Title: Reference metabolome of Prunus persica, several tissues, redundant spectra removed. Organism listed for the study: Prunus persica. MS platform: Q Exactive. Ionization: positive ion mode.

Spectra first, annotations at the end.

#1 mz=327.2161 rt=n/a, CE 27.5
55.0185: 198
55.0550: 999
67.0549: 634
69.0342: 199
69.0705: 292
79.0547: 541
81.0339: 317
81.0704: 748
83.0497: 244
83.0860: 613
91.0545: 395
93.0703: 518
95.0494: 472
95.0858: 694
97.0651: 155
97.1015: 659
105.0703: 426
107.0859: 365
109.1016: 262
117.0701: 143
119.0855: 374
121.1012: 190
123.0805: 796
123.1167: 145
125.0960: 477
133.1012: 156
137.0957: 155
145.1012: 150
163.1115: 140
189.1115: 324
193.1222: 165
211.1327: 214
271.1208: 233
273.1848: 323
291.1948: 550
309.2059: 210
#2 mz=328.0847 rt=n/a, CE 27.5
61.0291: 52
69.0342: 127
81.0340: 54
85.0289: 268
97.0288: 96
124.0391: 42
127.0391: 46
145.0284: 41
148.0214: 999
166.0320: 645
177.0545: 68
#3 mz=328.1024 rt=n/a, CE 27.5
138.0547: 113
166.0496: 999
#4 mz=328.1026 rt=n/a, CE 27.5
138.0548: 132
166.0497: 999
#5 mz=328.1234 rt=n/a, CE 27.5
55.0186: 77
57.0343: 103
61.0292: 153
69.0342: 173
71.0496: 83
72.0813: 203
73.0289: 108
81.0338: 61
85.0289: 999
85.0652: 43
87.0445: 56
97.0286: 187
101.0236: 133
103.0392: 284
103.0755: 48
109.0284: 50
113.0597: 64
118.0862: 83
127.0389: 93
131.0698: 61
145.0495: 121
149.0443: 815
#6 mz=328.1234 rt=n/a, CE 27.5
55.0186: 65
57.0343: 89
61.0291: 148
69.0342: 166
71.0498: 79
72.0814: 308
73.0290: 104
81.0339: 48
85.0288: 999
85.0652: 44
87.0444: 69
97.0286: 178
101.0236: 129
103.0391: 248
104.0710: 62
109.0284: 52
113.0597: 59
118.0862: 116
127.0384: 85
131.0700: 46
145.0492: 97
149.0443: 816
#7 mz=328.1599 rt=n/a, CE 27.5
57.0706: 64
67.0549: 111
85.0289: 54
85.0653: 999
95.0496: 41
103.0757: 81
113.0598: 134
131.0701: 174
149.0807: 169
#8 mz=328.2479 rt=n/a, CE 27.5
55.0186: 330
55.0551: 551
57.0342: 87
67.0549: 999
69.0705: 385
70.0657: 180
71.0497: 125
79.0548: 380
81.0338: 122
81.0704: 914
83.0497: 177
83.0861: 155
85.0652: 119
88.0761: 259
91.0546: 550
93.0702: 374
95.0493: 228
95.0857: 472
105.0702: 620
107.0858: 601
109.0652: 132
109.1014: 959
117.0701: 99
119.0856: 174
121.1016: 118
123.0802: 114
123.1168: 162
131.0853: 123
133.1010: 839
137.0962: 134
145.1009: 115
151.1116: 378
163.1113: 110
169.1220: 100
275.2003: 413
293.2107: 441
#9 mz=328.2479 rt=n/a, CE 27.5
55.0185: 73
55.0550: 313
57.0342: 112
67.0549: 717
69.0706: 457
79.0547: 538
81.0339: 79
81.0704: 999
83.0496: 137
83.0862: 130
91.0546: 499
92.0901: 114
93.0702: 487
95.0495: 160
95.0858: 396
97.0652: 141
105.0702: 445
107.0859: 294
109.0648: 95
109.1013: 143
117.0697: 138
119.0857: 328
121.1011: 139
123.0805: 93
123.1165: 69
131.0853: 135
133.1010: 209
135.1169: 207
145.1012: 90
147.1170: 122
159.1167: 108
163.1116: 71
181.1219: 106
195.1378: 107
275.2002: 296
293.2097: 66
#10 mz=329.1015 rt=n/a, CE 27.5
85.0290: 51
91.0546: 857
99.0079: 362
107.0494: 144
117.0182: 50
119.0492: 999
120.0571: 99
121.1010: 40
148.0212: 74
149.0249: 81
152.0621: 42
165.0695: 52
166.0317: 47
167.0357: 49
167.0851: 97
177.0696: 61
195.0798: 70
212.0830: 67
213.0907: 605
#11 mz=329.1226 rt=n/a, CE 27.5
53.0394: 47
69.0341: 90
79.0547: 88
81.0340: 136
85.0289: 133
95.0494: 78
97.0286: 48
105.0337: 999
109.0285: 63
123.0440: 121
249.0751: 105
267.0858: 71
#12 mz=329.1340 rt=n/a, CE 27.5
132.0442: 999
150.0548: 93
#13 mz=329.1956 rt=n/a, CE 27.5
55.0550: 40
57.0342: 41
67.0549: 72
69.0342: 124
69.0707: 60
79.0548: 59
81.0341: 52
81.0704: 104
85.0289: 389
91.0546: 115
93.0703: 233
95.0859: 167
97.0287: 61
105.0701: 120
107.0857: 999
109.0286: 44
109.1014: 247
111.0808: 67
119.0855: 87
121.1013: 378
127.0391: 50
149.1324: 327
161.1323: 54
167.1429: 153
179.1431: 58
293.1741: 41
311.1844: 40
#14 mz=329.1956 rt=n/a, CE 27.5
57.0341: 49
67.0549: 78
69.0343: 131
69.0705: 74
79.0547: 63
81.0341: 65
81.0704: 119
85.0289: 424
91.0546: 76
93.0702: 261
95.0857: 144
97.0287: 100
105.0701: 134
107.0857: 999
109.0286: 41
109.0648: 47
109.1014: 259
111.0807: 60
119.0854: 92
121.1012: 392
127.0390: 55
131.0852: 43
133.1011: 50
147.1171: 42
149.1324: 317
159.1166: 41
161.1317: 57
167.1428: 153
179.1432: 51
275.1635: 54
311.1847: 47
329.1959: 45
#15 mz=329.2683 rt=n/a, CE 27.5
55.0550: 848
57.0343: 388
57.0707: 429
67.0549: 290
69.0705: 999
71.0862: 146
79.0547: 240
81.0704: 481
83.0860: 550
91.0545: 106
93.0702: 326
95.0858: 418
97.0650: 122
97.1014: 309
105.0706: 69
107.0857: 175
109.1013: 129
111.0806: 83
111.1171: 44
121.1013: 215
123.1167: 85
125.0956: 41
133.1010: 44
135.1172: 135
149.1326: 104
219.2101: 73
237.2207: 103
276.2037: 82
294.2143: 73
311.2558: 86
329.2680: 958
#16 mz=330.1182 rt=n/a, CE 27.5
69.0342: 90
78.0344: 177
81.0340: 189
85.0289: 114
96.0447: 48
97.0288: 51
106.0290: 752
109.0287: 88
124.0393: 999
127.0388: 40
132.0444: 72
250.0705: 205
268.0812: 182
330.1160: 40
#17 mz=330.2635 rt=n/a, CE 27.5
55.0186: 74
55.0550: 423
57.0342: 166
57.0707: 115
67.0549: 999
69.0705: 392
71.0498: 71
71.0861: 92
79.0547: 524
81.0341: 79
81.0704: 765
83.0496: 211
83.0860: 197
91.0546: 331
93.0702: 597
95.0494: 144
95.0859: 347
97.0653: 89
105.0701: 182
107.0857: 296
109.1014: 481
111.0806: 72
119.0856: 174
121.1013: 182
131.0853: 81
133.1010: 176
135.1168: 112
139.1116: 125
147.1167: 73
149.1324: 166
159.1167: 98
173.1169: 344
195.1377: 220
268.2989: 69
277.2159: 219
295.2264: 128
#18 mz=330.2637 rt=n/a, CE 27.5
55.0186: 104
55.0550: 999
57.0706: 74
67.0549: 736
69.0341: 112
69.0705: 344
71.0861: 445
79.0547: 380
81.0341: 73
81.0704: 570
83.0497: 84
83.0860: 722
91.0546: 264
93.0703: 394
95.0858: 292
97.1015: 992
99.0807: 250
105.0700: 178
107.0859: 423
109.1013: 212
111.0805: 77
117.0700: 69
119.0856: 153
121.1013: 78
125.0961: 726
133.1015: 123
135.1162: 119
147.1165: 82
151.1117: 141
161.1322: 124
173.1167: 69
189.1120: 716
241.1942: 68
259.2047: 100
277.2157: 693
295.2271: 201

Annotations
1 (327.2161): Composition C18H31O5+; not identified further. Confidence 1.00.
Peak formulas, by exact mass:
- 55.0185 = C3H3O+
- 55.0550 = C4H7+
- 67.0549 = C5H7+
- 69.0342 = C4H5O+
- 69.0705 = C5H9+
- 79.0547 = C6H7+
- 81.0339 = C5H5O+
- 81.0704 = C6H9+
- 83.0497 = C5H7O+
- 83.0860 = C6H11+
- 91.0545 = C7H7+
- 93.0703 = C7H9+
- 95.0494 = C6H7O+
- 95.0858 = C7H11+
- 97.0651 = C6H9O+
- 97.1015 = C7H13+
- 105.0703 = C8H9+
- 107.0859 = C8H11+
- 109.1016 = C8H13+
- 117.0701 = C9H9+
- 119.0855 = C9H11+
- 121.1012 = C9H13+
- 123.0805 = C8H11O+
- 123.1167 = C9H15+
- 125.0960 = C8H13O+
- 133.1012 = C10H13+
- 137.0957 = C9H13O+
- 145.1012 = C11H13+
- 163.1115 = C11H15O+
- 189.1115 = C9H17O4+
- 193.1222 = C12H17O2+
- 211.1327 = C12H19O3+
- 273.1848 = C18H25O2+ (loss of 3 H2O)
- 291.1948 = C18H27O3+ (loss of 2 H2O)
- 309.2059 = C18H29O4+ (loss of H2O)
2 (328.0847): Ion C14H18NO6S+, likely [M+H]+ of C14H17NO6S; structure open. Confidence 0.98.
Peak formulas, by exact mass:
- 61.0291 = C2H5O2+
- 69.0342 = C4H5O+
- 81.0340 = C5H5O+
- 85.0289 = C4H5O2+
- 97.0288 = C5H5O2+
- 124.0391 = C6H6NO2+
- 127.0391 = C6H7O3+
- 145.0284 = C9H5O2+
- 148.0214 = C8H6NS+
- 166.0320 = C8H8NOS+
- 177.0545 = C10H9O3+
Candidates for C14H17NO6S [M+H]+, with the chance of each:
- OCC1OC(OCc2nc3ccccc3s2)C(O)C(O)C1O (in silico) (0.20)
- not listed (0.80)
3 (328.1024): Composition C14H18NO8+; not identified further.
Peak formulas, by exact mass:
- 138.0547 = C7H8NO2+
- 166.0496 = C8H8NO3+
4 (328.1026): Composition C14H18NO8+; not identified further.
Peak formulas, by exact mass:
- 138.0548 = C7H8NO2+
- 166.0497 = C8H8NO3+
5 (328.1234): Composition C11H22NO10+; not identified further.
Peak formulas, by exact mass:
- 55.0186 = C3H3O+
- 57.0343 = C3H5O+
- 61.0292 = C2H5O2+
- 69.0342 = C4H5O+
- 71.0496 = C4H7O+
- 73.0289 = C3H5O2+
- 81.0338 = C5H5O+
- 85.0289 = C4H5O2+
- 85.0652 = C5H9O+
- 87.0445 = C4H7O2+
- 97.0286 = C5H5O2+
- 101.0236 = C4H5O3+
- 103.0392 = C4H7O3+
- 103.0755 = C5H11O2+
- 109.0284 = C6H5O2+
- 113.0597 = C6H9O2+
- 127.0389 = C6H7O3+
- 131.0698 = C6H11O3+
- 145.0495 = C6H9O4+
- 149.0443 = C5H9O5+
6 (328.1234): Composition C11H22NO10+; not identified further.
Peak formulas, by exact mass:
- 55.0186 = C3H3O+
- 57.0343 = C3H5O+
- 61.0291 = C2H5O2+
- 69.0342 = C4H5O+
- 71.0498 = C4H7O+
- 73.0290 = C3H5O2+
- 81.0339 = C5H5O+
- 85.0288 = C4H5O2+
- 85.0652 = C5H9O+
- 87.0444 = C4H7O2+
- 97.0286 = C5H5O2+
- 101.0236 = C4H5O3+
- 103.0391 = C4H7O3+
- 109.0284 = C6H5O2+
- 113.0597 = C6H9O2+
- 127.0384 = C6H7O3+
- 131.0700 = C6H11O3+
- 145.0492 = C6H9O4+
- 149.0443 = C5H9O5+
7 (328.1599): Composition C12H26NO9+; not identified further.
Peak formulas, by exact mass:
- 57.0706 = C4H9+
- 67.0549 = C5H7+
- 85.0289 = C4H5O2+
- 85.0653 = C5H9O+
- 95.0496 = C6H7O+
- 103.0757 = C5H11O2+
- 113.0598 = C6H9O2+
- 131.0701 = C6H11O3+
- 149.0807 = C6H13O4+
8 (328.2479): Composition C18H34NO4+; not identified further.
Peak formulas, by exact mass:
- 55.0186 = C3H3O+
- 55.0551 = C4H7+
- 57.0342 = C3H5O+
- 67.0549 = C5H7+
- 69.0705 = C5H9+
- 71.0497 = C4H7O+
- 79.0548 = C6H7+
- 81.0338 = C5H5O+
- 81.0704 = C6H9+
- 83.0497 = C5H7O+
- 83.0861 = C6H11+
- 85.0652 = C5H9O+
- 91.0546 = C7H7+
- 93.0702 = C7H9+
- 95.0493 = C6H7O+
- 95.0857 = C7H11+
- 105.0702 = C8H9+
- 107.0858 = C8H11+
- 109.0652 = C7H9O+
- 109.1014 = C8H13+
- 117.0701 = C9H9+
- 119.0856 = C9H11+
- 121.1016 = C9H13+
- 123.0802 = C8H11O+
- 123.1168 = C9H15+
- 131.0853 = C10H11+
- 133.1010 = C10H13+
- 137.0962 = C9H13O+
- 145.1009 = C11H13+
- 151.1116 = C10H15O+
- 163.1113 = C11H15O+
- 169.1220 = C10H17O2+
- 275.2003 = C18H27O2+ (loss of 2 H2O + NH3)
- 293.2107 = C18H29O3+ (loss of H2O + NH3)
9 (328.2479): Ion C18H34NO4+, likely [M+NH4]+ of C18H30O4; structure open. Confidence 0.89.
Peak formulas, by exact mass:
- 55.0185 = C3H3O+
- 55.0550 = C4H7+
- 57.0342 = C3H5O+
- 67.0549 = C5H7+
- 69.0706 = C5H9+
- 79.0547 = C6H7+
- 81.0339 = C5H5O+
- 81.0704 = C6H9+
- 83.0496 = C5H7O+
- 83.0862 = C6H11+
- 91.0546 = C7H7+
- 93.0702 = C7H9+
- 95.0495 = C6H7O+
- 95.0858 = C7H11+
- 97.0652 = C6H9O+
- 105.0702 = C8H9+
- 107.0859 = C8H11+
- 109.0648 = C7H9O+
- 109.1013 = C8H13+
- 117.0697 = C9H9+
- 119.0857 = C9H11+
- 121.1011 = C9H13+
- 123.0805 = C8H11O+
- 123.1165 = C9H15+
- 131.0853 = C10H11+
- 133.1010 = C10H13+
- 135.1169 = C10H15+
- 145.1012 = C11H13+
- 147.1170 = C11H15+
- 159.1167 = C12H15+
- 163.1116 = C11H15O+
- 181.1219 = C11H17O2+
- 195.1378 = C12H19O2+
- 275.2002 = C18H27O2+ (loss of 2 H2O + NH3)
10 (329.1015): Ion C18H17O6+, likely [M+H]+ of C18H16O6; structure open.
Peak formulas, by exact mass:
- 85.0290 = C4H5O2+
- 91.0546 = C7H7+
- 99.0079 = C4H3O3+
- 107.0494 = C7H7O+
- 117.0182 = C4H5O4+
- 119.0492 = C8H7O+
- 165.0695 = C13H9+
- 167.0851 = C13H11+
- 177.0696 = C14H9+
- 195.0798 = C14H11O+
- 213.0907 = C14H13O2+
11 (329.1226): Ion C15H21O8+, likely [M+H]+ of C15H20O8; structure open. Class: Organooxygen compounds.
Peak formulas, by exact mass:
- 53.0394 = C4H5+
- 69.0341 = C4H5O+
- 79.0547 = C6H7+
- 81.0340 = C5H5O+
- 85.0289 = C4H5O2+
- 95.0494 = C6H7O+
- 97.0286 = C5H5O2+
- 105.0337 = C7H5O+
- 109.0285 = C6H5O2+
- 123.0440 = C7H7O2+
- 249.0751 = C13H13O5+ (loss of C2H8O3)
- 267.0858 = C13H15O6+ (loss of C2H6O2)
Candidates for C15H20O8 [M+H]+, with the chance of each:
- O=C(OCC1OC(OCCO)C(O)C(O)C1O)c1ccccc1 (in silico) (0.24)
- not listed (0.76)
12 (329.1340): Composition C14H21N2O7+; not identified further. Confidence 0.98.
Peak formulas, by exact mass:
- 132.0442 = C8H6NO+
- 150.0548 = C8H8NO2+
Candidates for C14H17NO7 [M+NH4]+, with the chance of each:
- OCC1OC(On2cc(O)c3ccccc32)C(O)C(O)C1O (0.29)
- p-Glucosyloxymandelonitrile, N#CC(O)c1ccc(OC2OC(CO)C(O)C(O)C2O)cc1 (0.04)
- Dhurrin, N#CC(OC1OC(CO)C(O)C(O)C1O)c1ccc(O)cc1 (0.03)
- not listed (0.64)
13 (329.1956): Ion C17H29O6+, likely [M+H]+ of C17H28O6; structure open.
Peak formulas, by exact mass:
- 55.0550 = C4H7+
- 57.0342 = C3H5O+
- 67.0549 = C5H7+
- 69.0342 = C4H5O+
- 69.0707 = C5H9+
- 79.0548 = C6H7+
- 81.0341 = C5H5O+
- 81.0704 = C6H9+
- 85.0289 = C4H5O2+
- 91.0546 = C7H7+
- 93.0703 = C7H9+
- 95.0859 = C7H11+
- 97.0287 = C5H5O2+
- 105.0701 = C8H9+
- 107.0857 = C8H11+
- 109.0286 = C6H5O2+
- 109.1014 = C8H13+
- 111.0808 = C7H11O+
- 119.0855 = C9H11+
- 121.1013 = C9H13+
- 127.0391 = C6H7O3+
- 149.1324 = C11H17+
- 161.1323 = C12H17+
- 167.1429 = C11H19O+
- 179.1431 = C12H19O+
- 293.1741 = C17H25O4+ (loss of 2 H2O)
14 (329.1956): Ion C17H29O6+, likely [M+H]+ of C17H28O6; structure open. Confidence 0.89.
Peak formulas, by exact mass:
- 57.0341 = C3H5O+
- 67.0549 = C5H7+
- 69.0343 = C4H5O+
- 69.0705 = C5H9+
- 79.0547 = C6H7+
- 81.0341 = C5H5O+
- 81.0704 = C6H9+
- 85.0289 = C4H5O2+
- 91.0546 = C7H7+
- 93.0702 = C7H9+
- 95.0857 = C7H11+
- 97.0287 = C5H5O2+
- 105.0701 = C8H9+
- 107.0857 = C8H11+
- 109.0286 = C6H5O2+
- 109.0648 = C7H9O+
- 109.1014 = C8H13+
- 111.0807 = C7H11O+
- 119.0854 = C9H11+
- 121.1012 = C9H13+
- 127.0390 = C6H7O3+
- 131.0852 = C10H11+
- 133.1011 = C10H13+
- 147.1171 = C11H15+
- 149.1324 = C11H17+
- 159.1166 = C12H15+
- 167.1428 = C11H19O+
- 179.1432 = C12H19O+
- 275.1635 = C17H23O3+ (loss of 3 H2O)
- 311.1847 = C17H27O5+ (loss of H2O)
- 329.1959 = C17H29O6+ precursor
15 (329.2683): Lipid MG 16:1 (C19H36O4, [M+H]+); chains and positions are not fixed. Confidence 0.95.
Peak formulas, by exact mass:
- 55.0550 = C4H7+
- 57.0343 = C3H5O+
- 57.0707 = C4H9+
- 67.0549 = C5H7+
- 69.0705 = C5H9+
- 71.0862 = C5H11+
- 79.0547 = C6H7+
- 81.0704 = C6H9+
- 83.0860 = C6H11+
- 91.0545 = C7H7+
- 93.0702 = C7H9+
- 95.0858 = C7H11+
- 97.0650 = C6H9O+
- 97.1014 = C7H13+
- 105.0706 = C8H9+
- 107.0857 = C8H11+
- 109.1013 = C8H13+
- 111.0806 = C7H11O+
- 111.1171 = C8H15+
- 121.1013 = C9H13+
- 123.1167 = C9H15+
- 125.0956 = C8H13O+
- 133.1010 = C10H13+
- 135.1172 = C10H15+
- 149.1326 = C11H17+
- 219.2101 = C16H27+
- 237.2207 = C16H29O+ (loss of C3H8O3)
- 329.2680 = C19H37O4+ precursor
16 (330.1182): Composition C14H20NO8+; not identified further.
Peak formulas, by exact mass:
- 69.0342 = C4H5O+
- 78.0344 = C5H4N+
- 81.0340 = C5H5O+
- 85.0289 = C4H5O2+
- 96.0447 = C5H6NO+
- 97.0288 = C5H5O2+
- 106.0290 = C6H4NO+
- 109.0287 = C6H5O2+
- 124.0393 = C6H6NO2+
- 127.0388 = C6H7O3+
- 132.0444 = C8H6NO+
- 250.0705 = C12H12NO5+ (loss of C2H8O3)
- 268.0812 = C12H14NO6+ (loss of C2H6O2)
- 330.1160 = C14H20NO8+ precursor
17 (330.2635): Ion C18H36NO4+, likely [M+NH4]+ of C18H32O4; structure open.
Peak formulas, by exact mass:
- 55.0186 = C3H3O+
- 55.0550 = C4H7+
- 57.0342 = C3H5O+
- 57.0707 = C4H9+
- 67.0549 = C5H7+
- 69.0705 = C5H9+
- 71.0498 = C4H7O+
- 71.0861 = C5H11+
- 79.0547 = C6H7+
- 81.0341 = C5H5O+
- 81.0704 = C6H9+
- 83.0496 = C5H7O+
- 83.0860 = C6H11+
- 91.0546 = C7H7+
- 93.0702 = C7H9+
- 95.0494 = C6H7O+
- 95.0859 = C7H11+
- 97.0653 = C6H9O+
- 105.0701 = C8H9+
- 107.0857 = C8H11+
- 109.1014 = C8H13+
- 111.0806 = C7H11O+
- 119.0856 = C9H11+
- 121.1013 = C9H13+
- 131.0853 = C10H11+
- 133.1010 = C10H13+
- 135.1168 = C10H15+
- 139.1116 = C9H15O+
- 147.1167 = C11H15+
- 149.1324 = C11H17+
- 159.1167 = C12H15+
- 173.1169 = C9H17O3+
- 277.2159 = C18H29O2+ (loss of 2 H2O + NH3)
- 295.2264 = C18H31O3+ (loss of H2O + NH3)
18 (330.2637): Ion C18H36NO4+, likely [M+NH4]+ of C18H32O4; structure open. Class: Fatty Acyls.
Peak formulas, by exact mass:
- 55.0186 = C3H3O+
- 55.0550 = C4H7+
- 57.0706 = C4H9+
- 67.0549 = C5H7+
- 69.0341 = C4H5O+
- 69.0705 = C5H9+
- 71.0861 = C5H11+
- 79.0547 = C6H7+
- 81.0341 = C5H5O+
- 81.0704 = C6H9+
- 83.0497 = C5H7O+
- 83.0860 = C6H11+
- 91.0546 = C7H7+
- 93.0703 = C7H9+
- 95.0858 = C7H11+
- 97.1015 = C7H13+
- 99.0807 = C6H11O+
- 105.0700 = C8H9+
- 107.0859 = C8H11+
- 109.1013 = C8H13+
- 111.0805 = C7H11O+
- 117.0700 = C9H9+
- 119.0856 = C9H11+
- 121.1013 = C9H13+
- 125.0961 = C8H13O+
- 133.1015 = C10H13+
- 135.1162 = C10H15+
- 147.1165 = C11H15+
- 151.1117 = C10H15O+
- 161.1322 = C12H17+
- 173.1167 = C9H17O3+
- 189.1120 = C9H17O4+
- 277.2157 = C18H29O2+ (loss of 2 H2O + NH3)
- 295.2271 = C18H31O3+ (loss of H2O + NH3)
